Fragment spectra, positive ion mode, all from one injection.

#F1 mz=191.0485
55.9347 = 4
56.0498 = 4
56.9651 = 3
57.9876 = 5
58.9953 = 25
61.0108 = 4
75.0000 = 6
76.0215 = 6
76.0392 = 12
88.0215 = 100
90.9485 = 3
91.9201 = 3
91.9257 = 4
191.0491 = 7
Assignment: The ion is C6H11N2O3S+. Observed at 1.6 min.
Annotated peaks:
  m/z 191.0491 precursor
  m/z 88.0215 C3H6NS+
  m/z 76.0392 C2H6NO2+
  m/z 76.0215 C2H6NS+
  m/z 61.0108 C2H5S+
  m/z 58.9953 C2H3S+
  m/z 56.0498 C3H6N+

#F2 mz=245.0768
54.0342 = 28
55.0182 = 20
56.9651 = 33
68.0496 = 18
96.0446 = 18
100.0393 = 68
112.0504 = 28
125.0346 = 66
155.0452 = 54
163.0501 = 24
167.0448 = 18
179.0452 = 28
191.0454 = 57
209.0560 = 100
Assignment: [M+H]+ of C9H12N2O6. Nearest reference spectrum Pseudouridine, OCC1OC(c2cnc(O)nc2O)C(O)C1O; the fit is partial, so an isomer is as likely. Observed at 1.6 min.
Annotated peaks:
  m/z 209.0560 C9H9N2O4+ loss of 2 H2O
  m/z 191.0454 C9H7N2O3+ loss of 3 H2O
  m/z 179.0452 C8H7N2O3+ loss of CH6O3
  m/z 167.0448 C7H7N2O3+ loss of C2H6O3
  m/z 163.0501 C8H7N2O2+ loss of CH6O4
  m/z 155.0452 C6H7N2O3+ loss of C3H6O3
  m/z 125.0346 C5H5N2O2+
  m/z 100.0393 C4H6NO2+
  m/z 96.0446 C5H6NO+
  m/z 55.0182 C3H3O+

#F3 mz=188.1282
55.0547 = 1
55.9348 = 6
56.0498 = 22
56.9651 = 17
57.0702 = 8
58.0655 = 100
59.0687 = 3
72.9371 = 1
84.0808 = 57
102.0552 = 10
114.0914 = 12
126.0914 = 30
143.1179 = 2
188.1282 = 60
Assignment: Ion formula probably C9H18NO3+. Observed at 1.6 min.
Annotated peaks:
  m/z 188.1282 precursor
  m/z 126.0914 C7H12NO+ loss of C2H6O2
  m/z 114.0914 C6H12NO+ loss of C3H6O2
  m/z 102.0552 C4H8NO2+ loss of C5H10O
  m/z 84.0808 C5H10N+
  m/z 58.0655 C3H8N+
  m/z 57.0702 C4H9+
  m/z 56.0498 C3H6N+

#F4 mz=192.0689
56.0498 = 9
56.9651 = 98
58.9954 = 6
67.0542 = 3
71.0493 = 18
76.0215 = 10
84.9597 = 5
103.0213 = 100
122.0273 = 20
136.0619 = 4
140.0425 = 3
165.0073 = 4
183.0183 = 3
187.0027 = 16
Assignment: Ion C7H14NO3S+, likely [M+H]+ of C7H13NO3S; structure open. Observed at 1.7 min.
Candidates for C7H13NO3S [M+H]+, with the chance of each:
  CC(=O)CCSCC(N)C(=O)O (in silico) (0.20)
  NC(CSCC=CCO)C(=O)O (in silico) (0.03)
  none of these (0.77)
Annotated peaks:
  m/z 122.0273 C3H8NO2S+ loss of C4H6O
  m/z 103.0213 C4H7OS+ loss of C3H7NO2
  m/z 76.0215 C2H6NS+
  m/z 71.0493 C4H7O+
  m/z 58.9954 C2H3S+
  m/z 56.0498 C3H6N+

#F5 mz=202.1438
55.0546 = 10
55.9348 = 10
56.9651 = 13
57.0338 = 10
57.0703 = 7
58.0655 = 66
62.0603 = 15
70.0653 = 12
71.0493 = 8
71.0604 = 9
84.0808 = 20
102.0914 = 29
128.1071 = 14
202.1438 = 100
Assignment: The ion is C10H20NO3+. Observed at 1.7 min.
Annotated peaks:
  m/z 202.1438 precursor
  m/z 128.1071 C7H14NO+ loss of C3H6O2
  m/z 102.0914 C5H12NO+
  m/z 84.0808 C5H10N+
  m/z 71.0493 C4H7O+
  m/z 70.0653 C4H8N+
  m/z 62.0603 C2H8NO+
  m/z 58.0655 C3H8N+
  m/z 57.0703 C4H9+
  m/z 57.0338 C3H5O+
  m/z 55.0546 C4H7+

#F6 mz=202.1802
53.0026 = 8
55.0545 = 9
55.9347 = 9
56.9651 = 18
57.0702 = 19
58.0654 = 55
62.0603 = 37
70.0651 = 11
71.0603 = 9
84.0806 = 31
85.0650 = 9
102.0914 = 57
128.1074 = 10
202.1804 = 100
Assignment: Tentative: 4-Hydroxy-1-(2-hydroxyethyl)-2,2,6,6-tetramethylpiperidine (C11H23NO2, [M+H]+), OCCN1C(C)(C)CC(O)CC1(C)C, or a close isomer. Observed at 1.7 min.
Annotated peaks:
  m/z 202.1804 precursor
  m/z 128.1074 C7H14NO+ loss of C4H10O
  m/z 102.0914 C5H12NO+
  m/z 85.0650 C5H9O+
  m/z 84.0806 C5H10N+
  m/z 62.0603 C2H8NO+
  m/z 58.0654 C3H8N+
  m/z 57.0702 C4H9+
  m/z 55.0545 C4H7+

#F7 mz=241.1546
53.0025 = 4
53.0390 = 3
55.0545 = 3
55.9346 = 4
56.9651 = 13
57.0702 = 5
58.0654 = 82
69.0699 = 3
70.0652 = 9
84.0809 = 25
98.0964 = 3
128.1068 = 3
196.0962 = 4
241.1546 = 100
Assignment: The ion is C12H21N2O3+. Observed at 1.8 min.
Candidates, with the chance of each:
  N,N-dimethyl-prolyl-proline, C[N+]1(C)CCCC1C(=O)N1CCCC1C(=O)O as [M]+ (0.30)
  CN(C)CCC=CC(=O)N1CCCC1C(=O)O as [M+H]+ (in silico) (0.03)
  none of these (0.67)
Annotated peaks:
  m/z 241.1546 precursor
  m/z 196.0962 C10H14NO3+ loss of C2H7N
  m/z 84.0809 C5H10N+
  m/z 70.0652 C4H8N+
  m/z 69.0699 C5H9+
  m/z 58.0654 C3H8N+
  m/z 57.0702 C4H9+
  m/z 53.0390 C4H5+
  m/z 53.0025 C3HO+

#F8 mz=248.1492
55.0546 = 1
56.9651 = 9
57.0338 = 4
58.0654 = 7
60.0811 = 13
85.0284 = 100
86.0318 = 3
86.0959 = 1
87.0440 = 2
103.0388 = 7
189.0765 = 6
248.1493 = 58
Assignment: CAR 4:0;O, C11H21NO5, [M+H]+; acylcarnitine by its class-specific fragments. The places of the oxygens and of any double bond are not determined. Observed at 1.8 min.
Annotated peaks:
  m/z 248.1493 precursor
  m/z 189.0765 C8H13O5+ loss of C3H9N
  m/z 103.0388 C4H7O3+
  m/z 85.0284 C4H5O2+
  m/z 60.0811 C3H10N+
  m/z 58.0654 C3H8N+
  m/z 57.0338 C3H5O+

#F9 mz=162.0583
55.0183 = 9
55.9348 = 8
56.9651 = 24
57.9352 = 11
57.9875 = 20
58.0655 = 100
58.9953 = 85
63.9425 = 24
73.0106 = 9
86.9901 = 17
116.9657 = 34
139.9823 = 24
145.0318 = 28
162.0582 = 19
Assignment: Ion C6H12NO2S+, likely [M+H]+ of C6H11NO2S; structure open. Observed at 2.2 min.
Candidates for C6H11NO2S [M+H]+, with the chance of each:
  CC1(C)NC(C(=O)O)CS1 (0.30)
  2-ethyl-1,3-thiazolidine-4-carboxylic acid, CCC1NC(C(=O)O)CS1 (0.30)
  none of these (0.40)
Annotated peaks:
  m/z 162.0582 precursor
  m/z 145.0318 C6H9O2S+ loss of NH3
  m/z 86.9901 C3H3OS+ loss of C3H9NO
  m/z 73.0106 C3H5S+ loss of C3H7NO2
  m/z 58.9953 C2H3S+
  m/z 58.0655 C3H8N+
  m/z 55.0183 C3H3O+

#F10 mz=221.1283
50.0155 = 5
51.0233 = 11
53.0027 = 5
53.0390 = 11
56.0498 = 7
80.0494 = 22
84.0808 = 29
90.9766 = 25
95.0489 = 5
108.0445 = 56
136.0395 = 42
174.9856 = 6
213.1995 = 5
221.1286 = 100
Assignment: Ion C12H17N2O2+, likely [M+H]+ of C12H16N2O2; structure open. Observed at 3.5 min.
Candidates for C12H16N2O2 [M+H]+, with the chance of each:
  4-(piperidin-1-ylamino)benzoic acid, O=C(O)c1ccc(NN2CCCCC2)cc1 (0.06)
  1-[(2-nitrophenyl)methyl]piperidine, O=[N+]([O-])c1ccccc1CN1CCCCC1 (0.05)
  none of these (0.89)
Annotated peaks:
  m/z 221.1286 precursor
  m/z 136.0395 C7H6NO2+ loss of C5H11N
  m/z 108.0445 C6H6NO+
  m/z 95.0489 C6H7O+
  m/z 84.0808 C5H10N+
  m/z 80.0494 C5H6N+
  m/z 56.0498 C3H6N+
  m/z 53.0390 C4H5+
  m/z 53.0027 C3HO+
  m/z 51.0233 C4H3+

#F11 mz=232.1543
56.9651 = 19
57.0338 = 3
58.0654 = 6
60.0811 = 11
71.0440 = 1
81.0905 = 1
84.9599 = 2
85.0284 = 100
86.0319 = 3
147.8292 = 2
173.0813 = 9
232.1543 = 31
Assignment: CAR 4:0, C11H22NO4, [M]+ (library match). Observed at 4.0 min.
Annotated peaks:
  m/z 232.1543 precursor
  m/z 173.0813 C8H13O4+ loss of C3H9N
  m/z 85.0284 C4H5O2+
  m/z 60.0811 C3H10N+
  m/z 58.0654 C3H8N+
  m/z 57.0338 C3H5O+

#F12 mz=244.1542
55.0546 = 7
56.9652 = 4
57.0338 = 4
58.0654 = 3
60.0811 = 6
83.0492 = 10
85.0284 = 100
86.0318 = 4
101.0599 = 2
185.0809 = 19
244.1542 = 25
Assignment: [M]+ of CAR 5:1, C12H22NO4; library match, given at the level the spectrum supports. Observed at 4.9 min.
Annotated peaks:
  m/z 244.1542 precursor
  m/z 185.0809 C9H13O4+ loss of C3H9N
  m/z 101.0599 C5H9O2+
  m/z 85.0284 C4H5O2+
  m/z 83.0492 C5H7O+
  m/z 60.0811 C3H10N+
  m/z 58.0654 C3H8N+
  m/z 57.0338 C3H5O+
  m/z 55.0546 C4H7+

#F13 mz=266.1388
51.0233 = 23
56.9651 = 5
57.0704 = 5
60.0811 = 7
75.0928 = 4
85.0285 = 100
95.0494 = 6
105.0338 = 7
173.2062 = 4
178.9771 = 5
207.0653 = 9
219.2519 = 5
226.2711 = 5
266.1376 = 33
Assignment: The ion is C14H20NO4+. Observed at 5.5 min.
Annotated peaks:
  m/z 266.1376 precursor
  m/z 207.0653 C11H11O4+ loss of C3H9N
  m/z 105.0338 C7H5O+
  m/z 95.0494 C6H7O+
  m/z 85.0285 C4H5O2+
  m/z 60.0811 C3H10N+
  m/z 57.0704 C4H9+
  m/z 51.0233 C4H3+

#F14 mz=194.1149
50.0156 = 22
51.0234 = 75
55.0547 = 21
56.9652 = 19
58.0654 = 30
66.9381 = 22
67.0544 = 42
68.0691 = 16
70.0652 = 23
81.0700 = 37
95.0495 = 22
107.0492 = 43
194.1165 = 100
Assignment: The ion is C9H17NNaO2+. Another ion of the same compound would help confirm this. Observed at 6.0 min.
Annotated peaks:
  m/z 194.1165 precursor
  m/z 107.0492 C7H7O+ loss of C2H10NNaO
  m/z 95.0495 C6H7O+ loss of C3H10NNaO
  m/z 81.0700 C6H9+
  m/z 70.0652 C4H8N+
  m/z 67.0544 C5H7+
  m/z 58.0654 C3H8N+
  m/z 55.0547 C4H7+
  m/z 51.0234 C4H3+
  m/z 50.0156 C4H2+•

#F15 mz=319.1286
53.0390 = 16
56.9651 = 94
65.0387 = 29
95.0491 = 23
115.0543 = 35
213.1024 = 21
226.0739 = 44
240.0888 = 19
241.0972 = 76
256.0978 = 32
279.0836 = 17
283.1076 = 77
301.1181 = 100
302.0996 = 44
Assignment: Ion C16H19N2O5+, likely [M+H]+ of C16H18N2O5; structure open. Observed at 6.4 min.
Candidates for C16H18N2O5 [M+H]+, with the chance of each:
  C=CC1=C(C)C(=O)NC1(O)C=C1NC(=O)C(CCC(=O)O)=C1C (0.07)
  C=CC1=C(C)C(O)(C=C2NC(=O)C(CCC(=O)O)=C2C)NC1=O (0.04)
  none of these (0.89)
Annotated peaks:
  m/z 301.1181 C16H17N2O4+ loss of H2O
  m/z 283.1076 C16H15N2O3+ loss of 2 H2O
  m/z 256.0978 C15H14NO3+ loss of CH5NO2
  m/z 241.0972 C14H13N2O2+ loss of C2H6O3
  m/z 240.0888 C14H12N2O2+•
  m/z 226.0739 C13H10N2O2+•
  m/z 213.1024 C13H13N2O+
  m/z 115.0543 C9H7+
  m/z 95.0491 C6H7O+
  m/z 65.0387 C5H5+
  m/z 53.0390 C4H5+

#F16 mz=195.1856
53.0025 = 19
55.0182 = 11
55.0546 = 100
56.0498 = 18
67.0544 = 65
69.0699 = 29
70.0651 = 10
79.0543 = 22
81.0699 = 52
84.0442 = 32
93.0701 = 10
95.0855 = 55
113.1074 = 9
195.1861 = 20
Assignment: The ion is C12H23N2+. Observed at 6.5 min.
Annotated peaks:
  m/z 195.1861 precursor
  m/z 113.1074 C6H13N2+ loss of C6H10
  m/z 95.0855 C7H11+
  m/z 93.0701 C7H9+
  m/z 81.0699 C6H9+
  m/z 79.0543 C6H7+
  m/z 70.0651 C4H8N+
  m/z 69.0699 C5H9+
  m/z 67.0544 C5H7+
  m/z 56.0498 C3H6N+
  m/z 55.0546 C4H7+

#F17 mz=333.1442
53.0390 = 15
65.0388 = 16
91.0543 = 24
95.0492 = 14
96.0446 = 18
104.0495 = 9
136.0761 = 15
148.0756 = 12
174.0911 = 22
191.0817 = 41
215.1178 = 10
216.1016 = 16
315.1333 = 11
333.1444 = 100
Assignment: The ion is C17H21N2O5+. Observed at 7.2 min.
Candidates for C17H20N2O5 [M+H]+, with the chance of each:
  Cc1ccc2c(c1)N1C(=O)OCC1CCN(C(=O)CCC(=O)O)C2 (0.15)
  none of these (0.85)
Annotated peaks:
  m/z 333.1444 precursor
  m/z 315.1333 C17H19N2O4+ loss of H2O
  m/z 216.1016 C13H14NO2+
  m/z 215.1178 C13H15N2O+
  m/z 191.0817 C10H11N2O2+
  m/z 174.0911 C11H12NO+
  m/z 148.0756 C9H10NO+
  m/z 136.0761 C8H10NO+
  m/z 104.0495 C7H6N+
  m/z 96.0446 C5H6NO+
  m/z 95.0492 C6H7O+
  m/z 91.0543 C7H7+
  m/z 65.0388 C5H5+
  m/z 53.0390 C4H5+

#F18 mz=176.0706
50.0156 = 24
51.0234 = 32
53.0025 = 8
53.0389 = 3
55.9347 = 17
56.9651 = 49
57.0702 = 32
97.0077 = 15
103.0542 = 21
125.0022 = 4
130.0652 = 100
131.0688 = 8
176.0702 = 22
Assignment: Ion C10H10NO2+, likely [M+H]+ of C10H9NO2; structure open. Observed at 7.9 min.
Candidates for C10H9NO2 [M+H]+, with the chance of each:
  Indole-3-acetic acid, O=C(O)Cc1c[nH]c2ccccc12 (0.39)
  none of these (0.61)
Annotated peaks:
  m/z 176.0702 precursor
  m/z 130.0652 C9H8N+ loss of CH2O2
  m/z 103.0542 C8H7+ loss of C2H3NO2
  m/z 53.0025 C3HO+
  m/z 51.0234 C4H3+
  m/z 50.0156 C4H2+•

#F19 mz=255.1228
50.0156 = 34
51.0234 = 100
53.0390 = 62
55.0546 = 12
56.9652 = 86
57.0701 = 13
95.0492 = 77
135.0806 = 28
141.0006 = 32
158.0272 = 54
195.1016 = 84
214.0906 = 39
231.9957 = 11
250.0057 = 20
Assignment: Ion C13H19O5+, likely [M+H]+ of C13H18O5; structure open. Observed at 8.3 min.
Candidates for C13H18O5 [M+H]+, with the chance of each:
  3,4-dimethyl-5-carboxyethyl-2-furanbutanoic acid, Cc1c(CCCC(=O)O)oc(CCC(=O)O)c1C (0.47)
  4-methyl-5-carboxyethyl-2-furanpentanoic acid, Cc1cc(CCCCC(=O)O)oc1CCC(=O)O (0.13)
  none of these (0.40)
Annotated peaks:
  m/z 195.1016 C11H15O3+ loss of C2H4O2
  m/z 135.0806 C9H11O+
  m/z 95.0492 C6H7O+
  m/z 57.0701 C4H9+
  m/z 55.0546 C4H7+
  m/z 53.0390 C4H5+
  m/z 51.0234 C4H3+
  m/z 50.0156 C4H2+•

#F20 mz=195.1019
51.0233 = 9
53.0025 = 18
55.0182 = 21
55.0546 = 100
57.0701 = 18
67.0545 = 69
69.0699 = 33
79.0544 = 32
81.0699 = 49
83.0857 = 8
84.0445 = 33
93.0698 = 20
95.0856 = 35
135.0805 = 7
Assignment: The ion is C11H15O3+. Observed at 8.4 min.
Annotated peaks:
  m/z 135.0805 C9H11O+ loss of C2H4O2
  m/z 95.0856 C7H11+
  m/z 93.0698 C7H9+
  m/z 83.0857 C6H11+
  m/z 81.0699 C6H9+
  m/z 79.0544 C6H7+
  m/z 69.0699 C5H9+
  m/z 67.0545 C5H7+
  m/z 57.0701 C4H9+
  m/z 55.0546 C4H7+
  m/z 55.0182 C3H3O+
  m/z 53.0025 C3HO+
  m/z 51.0233 C4H3+

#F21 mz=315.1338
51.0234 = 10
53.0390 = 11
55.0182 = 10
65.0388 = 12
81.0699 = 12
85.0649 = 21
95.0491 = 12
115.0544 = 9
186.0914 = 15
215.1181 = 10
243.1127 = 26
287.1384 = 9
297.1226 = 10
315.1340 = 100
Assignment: The ion is C17H19N2O4+. Observed at 8.5 min.
Annotated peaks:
  m/z 315.1340 precursor
  m/z 297.1226 C17H17N2O3+ loss of H2O
  m/z 287.1384 C16H19N2O3+ loss of CO
  m/z 243.1127 C14H15N2O2+ loss of C3H4O2
  m/z 215.1181 C13H15N2O+
  m/z 186.0914 C12H12NO+
  m/z 115.0544 C9H7+
  m/z 95.0491 C6H7O+
  m/z 85.0649 C5H9O+
  m/z 81.0699 C6H9+
  m/z 65.0388 C5H5+
  m/z 55.0182 C3H3O+
  m/z 53.0390 C4H5+
  m/z 51.0234 C4H3+

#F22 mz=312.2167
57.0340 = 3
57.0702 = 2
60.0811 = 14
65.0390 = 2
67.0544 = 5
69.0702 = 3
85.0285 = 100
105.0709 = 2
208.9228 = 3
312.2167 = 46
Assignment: The ion is C17H30NO4+. Observed at 8.6 min.
Annotated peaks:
  m/z 312.2167 precursor
  m/z 85.0285 C4H5O2+
  m/z 67.0544 C5H7+
  m/z 60.0811 C3H10N+

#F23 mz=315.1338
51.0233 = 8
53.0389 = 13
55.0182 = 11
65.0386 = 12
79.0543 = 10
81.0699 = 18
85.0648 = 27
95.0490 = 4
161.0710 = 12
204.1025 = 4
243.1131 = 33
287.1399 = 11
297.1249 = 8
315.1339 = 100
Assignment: The ion is C17H19N2O4+. Observed at 8.8 min.
Annotated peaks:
  m/z 315.1339 precursor
  m/z 287.1399 C16H19N2O3+ loss of CO
  m/z 243.1131 C14H15N2O2+ loss of C3H4O2
  m/z 204.1025 C12H14NO2+
  m/z 161.0710 C9H9N2O+
  m/z 95.0490 C6H7O+
  m/z 85.0648 C5H9O+
  m/z 81.0699 C6H9+
  m/z 79.0543 C6H7+
  m/z 65.0386 C5H5+
  m/z 55.0182 C3H3O+
  m/z 53.0389 C4H5+
  m/z 51.0233 C4H3+

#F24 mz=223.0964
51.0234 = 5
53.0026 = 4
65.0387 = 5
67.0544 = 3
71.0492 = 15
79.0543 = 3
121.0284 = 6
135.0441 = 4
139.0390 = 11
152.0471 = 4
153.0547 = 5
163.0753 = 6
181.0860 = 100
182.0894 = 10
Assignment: The ion is C12H15O4+. Observed at 9.0 min.
Annotated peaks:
  m/z 181.0860 C10H13O3+ loss of C2H2O
  m/z 163.0753 C10H11O2+ loss of C2H4O2
  m/z 153.0547 C8H9O3+ loss of C4H6O
  m/z 139.0390 C7H7O3+ loss of C5H8O
  m/z 135.0441 C8H7O2+ loss of C4H8O2
  m/z 121.0284 C7H5O2+
  m/z 71.0492 C4H7O+
  m/z 65.0387 C5H5+
  m/z 53.0026 C3HO+
  m/z 51.0234 C4H3+

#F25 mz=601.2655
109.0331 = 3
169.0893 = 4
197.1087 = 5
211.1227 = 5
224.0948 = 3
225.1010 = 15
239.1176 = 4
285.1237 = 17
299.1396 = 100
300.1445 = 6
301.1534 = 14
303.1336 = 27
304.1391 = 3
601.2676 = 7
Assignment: The ion is C33H37N4O7+. Observed at 9.5 min.
Annotated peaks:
  m/z 601.2676 precursor
  m/z 303.1336 C16H19N2O4+
  m/z 301.1534 C17H21N2O3+
  m/z 299.1396 C17H19N2O3+
  m/z 285.1237 C16H17N2O3+
  m/z 239.1176 C15H15N2O+
  m/z 211.1227 C14H15N2+

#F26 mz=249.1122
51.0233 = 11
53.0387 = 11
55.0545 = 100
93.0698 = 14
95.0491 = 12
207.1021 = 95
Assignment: Ion formula probably C14H17O4+. Observed at 9.9 min.
Candidates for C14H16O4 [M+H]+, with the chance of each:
  CC(C)CC1CC(=O)Oc2cc3c(cc21)OCO3 (0.16)
  none of these (0.84)
Annotated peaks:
  m/z 207.1021 C12H15O3+ loss of C2H2O
  m/z 95.0491 C6H7O+
  m/z 93.0698 C7H9+
  m/z 55.0545 C4H7+
  m/z 53.0387 C4H5+
  m/z 51.0233 C4H3+

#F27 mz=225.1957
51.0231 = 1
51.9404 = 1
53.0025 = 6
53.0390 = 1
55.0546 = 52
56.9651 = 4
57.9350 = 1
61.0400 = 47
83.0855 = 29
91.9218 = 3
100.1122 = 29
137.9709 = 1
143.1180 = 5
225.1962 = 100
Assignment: Level 2: Dicyclohexylurea | C13H24N2O | [M+H]+ | N(C(=O)NC1CCCCC1)C1CCCCC1. Observed at 10.1 min.
Annotated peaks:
  m/z 225.1962 precursor
  m/z 143.1180 C7H15N2O+ (piece *NC(=O)NC1CCCCC1)
  m/z 100.1122 C6H14N+ (piece *NC1CCCCC1)
  m/z 83.0855 C6H11+ (piece *C1CCCCC1)
  m/z 55.0546 C4H7+

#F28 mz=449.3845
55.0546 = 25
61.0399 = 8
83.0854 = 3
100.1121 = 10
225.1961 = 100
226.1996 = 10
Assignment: The ion is C26H49N4O2+. Observed at 10.2 min.
Annotated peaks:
  m/z 225.1961 C13H25N2O+
  m/z 100.1121 C6H14N+
  m/z 55.0546 C4H7+

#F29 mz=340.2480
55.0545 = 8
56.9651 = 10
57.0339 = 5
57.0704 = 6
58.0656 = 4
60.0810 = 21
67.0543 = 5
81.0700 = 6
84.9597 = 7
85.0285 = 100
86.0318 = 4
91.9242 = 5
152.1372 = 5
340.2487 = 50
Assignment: The ion is C19H34NO4+. Observed at 10.2 min.
Annotated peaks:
  m/z 340.2487 precursor
  m/z 85.0285 C4H5O2+
  m/z 81.0700 C6H9+
  m/z 67.0543 C5H7+
  m/z 60.0810 C3H10N+
  m/z 58.0656 C3H8N+
  m/z 57.0704 C4H9+
  m/z 57.0339 C3H5O+
  m/z 55.0545 C4H7+

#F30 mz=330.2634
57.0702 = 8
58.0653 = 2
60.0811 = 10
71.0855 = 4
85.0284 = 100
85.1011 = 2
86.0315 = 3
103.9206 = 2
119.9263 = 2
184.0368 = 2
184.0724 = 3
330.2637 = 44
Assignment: The ion is C18H36NO4+. Class: Fatty Acyls. Observed at 10.4 min.
Annotated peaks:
  m/z 330.2637 precursor
  m/z 85.0284 C4H5O2+
  m/z 60.0811 C3H10N+
  m/z 57.0702 C4H9+

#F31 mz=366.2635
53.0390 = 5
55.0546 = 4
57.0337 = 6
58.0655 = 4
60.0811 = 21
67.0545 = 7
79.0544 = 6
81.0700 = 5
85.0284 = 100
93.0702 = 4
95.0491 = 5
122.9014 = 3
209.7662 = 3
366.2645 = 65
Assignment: The ion is C21H36NO4+. Observed at 10.6 min.
Annotated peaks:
  m/z 366.2645 precursor
  m/z 95.0491 C6H7O+
  m/z 93.0702 C7H9+
  m/z 85.0284 C4H5O2+
  m/z 81.0700 C6H9+
  m/z 79.0544 C6H7+
  m/z 67.0545 C5H7+
  m/z 60.0811 C3H10N+
  m/z 57.0337 C3H5O+
  m/z 53.0390 C4H5+

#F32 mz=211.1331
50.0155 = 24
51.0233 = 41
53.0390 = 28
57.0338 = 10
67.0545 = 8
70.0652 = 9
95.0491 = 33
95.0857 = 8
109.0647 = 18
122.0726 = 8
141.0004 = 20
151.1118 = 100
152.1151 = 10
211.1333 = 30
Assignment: The ion is C12H19O3+. Observed at 11.0 min.
Annotated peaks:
  m/z 211.1333 precursor
  m/z 151.1118 C10H15O+ loss of C2H4O2
  m/z 109.0647 C7H9O+
  m/z 95.0857 C7H11+
  m/z 95.0491 C6H7O+
  m/z 67.0545 C5H7+
  m/z 57.0338 C3H5O+
  m/z 53.0390 C4H5+
  m/z 51.0233 C4H3+
  m/z 50.0155 C4H2+•

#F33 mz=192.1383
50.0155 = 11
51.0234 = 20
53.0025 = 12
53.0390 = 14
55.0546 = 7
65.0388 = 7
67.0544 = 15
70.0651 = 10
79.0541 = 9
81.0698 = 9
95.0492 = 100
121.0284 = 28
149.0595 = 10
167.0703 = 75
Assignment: The ion is C12H18NO+. Observed at 11.5 min.
Annotated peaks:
  m/z 95.0492 C6H7O+ loss of C6H11N
  m/z 81.0698 C6H9+
  m/z 79.0541 C6H7+
  m/z 70.0651 C4H8N+
  m/z 67.0544 C5H7+
  m/z 65.0388 C5H5+
  m/z 55.0546 C4H7+
  m/z 53.0390 C4H5+
  m/z 53.0025 C3HO+
  m/z 51.0234 C4H3+
  m/z 50.0155 C4H2+•

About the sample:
Source: Homo sapiens
MS platform: Q Exactive
Material: plasma
Clinical group: first episode psychosis
Data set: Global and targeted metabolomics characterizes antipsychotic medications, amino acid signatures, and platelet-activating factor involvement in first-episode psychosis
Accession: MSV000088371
